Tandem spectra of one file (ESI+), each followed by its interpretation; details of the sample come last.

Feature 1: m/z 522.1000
108.044 3 C6H6NO+
109.076 1
112.117 1
116.009 1
127.038 1 C6H7O3+
184.073 11
189.051 1
273.968 1
283.020 1
365.784 1
380.311 1
462.928 3
480.940 2
485.250 1
493.282 1
503.993 3
504.092 12 C19H15FN7O9+
505.099 5 C19H16FN7O9+•
522.104 100 precursor
Interpretation: The ion is best explained as C19H17FN7O10+. It comes off at 1.8 min.

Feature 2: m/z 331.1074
98.984 13
108.044 100 C6H6NO+
176.989 2
238.050 12 C14H8NO3+
331.106 32 precursor
Interpretation: C20H15N2O3+; most likely C20H14N2O3 as [M+H]+. No structure assigned. It comes off at 2.0 min.

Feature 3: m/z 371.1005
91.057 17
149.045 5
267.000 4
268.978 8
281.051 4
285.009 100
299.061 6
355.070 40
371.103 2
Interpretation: Unknown. It comes off at 2.2 min.

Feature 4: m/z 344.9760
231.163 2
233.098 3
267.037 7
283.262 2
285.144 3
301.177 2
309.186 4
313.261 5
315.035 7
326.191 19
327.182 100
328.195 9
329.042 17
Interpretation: No annotation. It comes off at 2.4 min.

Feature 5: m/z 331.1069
98.984 8
108.044 100 C6H6NO+
238.050 11 C14H8NO3+
331.106 30 precursor
Interpretation: C20H15N2O3+; most likely C20H14N2O3 as [M+H]+. No structure assigned. It comes off at 3.1 min.

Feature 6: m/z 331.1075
98.984 12
108.044 100 C6H6NO+
238.050 11 C14H8NO3+
313.113 5
331.106 24 precursor
Interpretation: C20H15N2O3+; most likely C20H14N2O3 as [M+H]+. No structure assigned. It comes off at 4.5 min.

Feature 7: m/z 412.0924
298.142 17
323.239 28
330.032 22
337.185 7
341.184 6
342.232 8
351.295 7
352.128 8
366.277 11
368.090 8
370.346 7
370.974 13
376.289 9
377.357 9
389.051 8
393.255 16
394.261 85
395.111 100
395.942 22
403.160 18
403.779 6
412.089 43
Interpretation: Unknown. It comes off at 6.9 min.

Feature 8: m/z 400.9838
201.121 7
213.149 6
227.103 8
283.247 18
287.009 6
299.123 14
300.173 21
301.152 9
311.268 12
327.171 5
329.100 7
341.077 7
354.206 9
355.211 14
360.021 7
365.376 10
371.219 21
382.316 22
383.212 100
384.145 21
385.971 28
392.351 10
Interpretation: Unknown. It comes off at 7.0 min.

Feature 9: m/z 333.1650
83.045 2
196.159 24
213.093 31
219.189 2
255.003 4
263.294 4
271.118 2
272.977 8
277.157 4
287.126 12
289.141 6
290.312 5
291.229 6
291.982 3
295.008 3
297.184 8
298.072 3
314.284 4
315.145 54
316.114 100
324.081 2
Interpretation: No annotation. It comes off at 7.4 min.

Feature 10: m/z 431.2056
98.984 14
107.085 15 C8H11+
117.070 3
119.085 100 C9H11+
133.065 5 C9H9O+
135.080 53 C9H11O+
158.964 9
208.953 4
233.150 3
311.294 4
361.025 3
413.075 4
Interpretation: Ion formula C24H31O7+; adduct and structure open. It comes off at 7.8 min.

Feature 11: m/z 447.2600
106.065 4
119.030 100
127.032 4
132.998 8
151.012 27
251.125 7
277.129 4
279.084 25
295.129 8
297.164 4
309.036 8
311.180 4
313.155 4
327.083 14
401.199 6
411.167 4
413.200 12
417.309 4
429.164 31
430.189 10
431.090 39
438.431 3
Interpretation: No confident match or formula. It comes off at 8.2 min.

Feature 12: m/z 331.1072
108.044 100 C6H6NO+
238.050 13 C14H8NO3+
331.108 30 precursor
Interpretation: C20H15N2O3+; most likely C20H14N2O3 as [M+H]+. No structure assigned. It comes off at 8.4 min.

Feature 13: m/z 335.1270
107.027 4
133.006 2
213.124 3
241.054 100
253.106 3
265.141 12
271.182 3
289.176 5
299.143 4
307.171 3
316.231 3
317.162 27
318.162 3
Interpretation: Unknown. It comes off at 9.3 min.

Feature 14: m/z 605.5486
93.070 7 C7H9+
95.085 59 C7H11+
97.101 34 C7H13+
103.039 7 C4H7O3+
107.085 8 C8H11+
109.101 41 C8H13+
111.117 18 C8H15+
121.101 24 C9H13+
123.117 22 C9H15+
135.080 39 C9H11O+
135.117 24 C10H15+
136.084 13
137.132 10 C10H17+
149.132 11 C11H17+
151.148 6 C11H19+
209.117 15 C12H17O3+
210.120 7
247.241 10 C18H31+
265.252 23 C18H33O+
267.268 7 C18H35O+
420.224 6
605.549 100 precursor
Interpretation: C39H73O4+; most likely C39H74O5 as [M+H-H2O]+. No structure assigned. It comes off at 11.1 min.

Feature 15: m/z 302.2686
102.055 2 C4H8NO2+
120.065 26 C4H10NO3+
197.190 10 C13H25O+
256.263 10 C16H34NO+
284.258 2 C17H34NO2+
302.268 100 precursor
Interpretation: Best ion formula, uncertain: C17H36NO3+. It comes off at 11.7 min.

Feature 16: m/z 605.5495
93.070 6 C7H9+
95.085 65 C7H11+
97.101 37 C7H13+
107.086 7 C8H11+
109.101 45 C8H13+
111.117 20 C8H15+
121.101 27 C9H13+
123.117 23 C9H15+
125.132 3 C9H17+
133.086 6
135.117 28 C10H15+
137.132 12 C10H17+
149.132 15 C11H17+
151.147 7 C11H19+
153.128 4 C10H17O+
163.148 5 C12H19+
165.163 6 C12H21+
247.241 10 C18H31+
265.252 25 C18H33O+
267.268 7 C18H35O+
289.251 4 C20H33O+
605.549 100 precursor
Interpretation: Ion formula C39H73O4+; adduct and structure open. Class: Glycerolipids. It comes off at 12.3 min.

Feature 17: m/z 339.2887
93.070 3 C7H9+
95.085 15 C7H11+
97.065 2 C6H9O+
97.101 10 C7H13+
107.086 4 C8H11+
109.101 11 C8H13+
111.117 5 C8H15+
121.101 14 C9H13+
123.116 6 C9H15+
125.095 3 C8H13O+
133.064 31 C9H9O+
135.117 12 C10H15+
139.112 2 C9H15O+
149.132 7 C11H17+
151.148 2 C11H19+
153.128 3 C10H17O+
163.148 3 C12H19+
221.117 5
247.241 4 C18H31+
265.252 6 C18H33O+
321.164 3
339.289 100 precursor
Interpretation: Ion formula C21H39O3+; adduct and structure open. It comes off at 12.4 min.

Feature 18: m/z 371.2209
121.101 5 C9H13+
147.117 8 C11H15+
149.096 18 C10H13O+
153.090 6 C9H13O2+
169.064 3 C12H9O+
175.112 11 C12H15O+
177.091 4 C11H13O2+
177.127 5 C12H17O+
189.128 2 C13H17O+
219.136 2
255.138 6 C17H19O2+
269.132 3 C21H17+
269.151 3
297.149 19 C19H21O3+
311.199 12 C21H27O2+
315.051 6
315.158 10 C19H23O4+
325.216 26 C22H29O2+
329.070 7
333.243 3
353.211 15 C23H29O3+
371.220 100 precursor
Interpretation: Ion formula C23H31O4+; adduct and structure open. It comes off at 12.7 min.

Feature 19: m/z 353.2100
119.086 1 C9H11+
133.065 3 C9H9O+
195.138 1 C12H19O2+
229.122 2 C15H17O2+
245.117 1 C15H17O3+
255.138 13 C17H19O2+
267.137 1
269.153 1 C18H21O2+
270.279 1
279.133 1
293.190 3 C21H25O+
296.140 3 C19H20O3+•
297.146 11
297.176 1
307.205 1 C22H27O+
309.184 1 C21H25O2+
311.200 13 C21H27O2+
325.216 1 C22H29O2+
335.199 5 C23H27O2+
353.210 100 precursor
Interpretation: Ion formula C23H29O3+; adduct and structure open. It comes off at 13.5 min.

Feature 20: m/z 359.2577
91.054 95 C7H7+
93.070 100 C7H9+
95.085 77 C7H11+
105.070 68 C8H9+
107.085 62 C8H11+
109.101 30 C8H13+
117.070 57 C9H9+
119.085 87 C9H11+
121.101 44 C9H13+
129.054 75
129.070 22 C10H9+
131.085 92 C10H11+
133.101 50 C10H13+
135.117 25 C10H15+
145.101 52 C11H13+
147.117 32 C11H15+
157.101 20 C12H13+
159.117 39 C12H15+
173.132 22 C13H17+
201.164 24 C15H21+
341.211 81
359.259 82 precursor
Interpretation: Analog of FA 22:6; mass difference +30.0106, +CH2O. So [M+H]+ of C23H34O3. Treat the relationship as a lead only. It comes off at 13.8 min.

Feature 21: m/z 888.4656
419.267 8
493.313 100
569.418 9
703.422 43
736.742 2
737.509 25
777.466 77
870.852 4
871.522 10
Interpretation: Unknown. It comes off at 14.1 min.

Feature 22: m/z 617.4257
115.075 7
117.091 2
121.065 36 C8H9O+
131.070 8
133.086 100 C6H13O3+ from *CCOCCOCCO
135.080 5
147.080 19 C10H11O+
149.096 14 C10H13O+
163.112 8
165.091 28 C10H13O2+
173.096 2
175.096 2
177.112 15 C8H17O4+ from *CCOCCOCCOCCO
191.107 5
193.122 4
209.117 7
247.205 67 C17H27O+ from *CCOc1ccc(CCCCCCCCC)cc1
273.221 5 C19H29O+
289.252 4
291.231 69 C19H31O2+ from *CCOCCOc1ccc(CCCCCCCCC)cc1
Interpretation: Level 2: Nonoxynol-9 | C33H60O10 | [M+H]+ | CCCCCCCCCc1ccc(OCCOCCOCCOCCOCCOCCOCCOCCOCCO)cc1 Isomers are not excluded. It comes off at 14.5 min.

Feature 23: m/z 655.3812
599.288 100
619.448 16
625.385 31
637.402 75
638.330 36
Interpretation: No annotation. It comes off at 15.1 min.

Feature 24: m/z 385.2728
91.054 79 C7H7+
93.070 92 C7H9+
95.086 57 C7H11+
105.070 65 C8H9+
107.086 51 C8H11+
109.101 20 C8H13+
117.070 42 C9H9+
119.085 76 C9H11+
121.101 35 C9H13+
129.070 22 C10H9+
131.085 64 C10H11+
133.101 50 C10H13+
135.117 15 C10H15+
143.085 21 C11H11+
145.101 44 C11H13+
147.117 26 C11H15+
157.101 17 C12H13+
159.117 27 C12H15+
161.132 14 C12H17+
171.117 15 C13H15+
329.174 13
385.273 100 precursor
Interpretation: Ion formula C25H37O3+; adduct and structure open. It comes off at 15.2 min.

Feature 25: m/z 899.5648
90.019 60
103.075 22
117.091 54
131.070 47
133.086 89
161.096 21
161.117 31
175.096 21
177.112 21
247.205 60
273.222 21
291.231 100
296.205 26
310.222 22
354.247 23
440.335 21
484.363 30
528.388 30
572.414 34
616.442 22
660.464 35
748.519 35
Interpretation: Unassigned. It comes off at 15.6 min.

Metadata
Sample origin: Homo sapiens
Instrument: LTQ Orbitrap Velos
Preparation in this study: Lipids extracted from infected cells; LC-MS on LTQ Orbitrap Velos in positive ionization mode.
Sample metadata: material: cells; strain: 2B4; dose: MOI 5; method: lipidomics, positive ionization, LTQ Orbitrap Velos; time: 60 h post-infection; treatment: mock infection
Project: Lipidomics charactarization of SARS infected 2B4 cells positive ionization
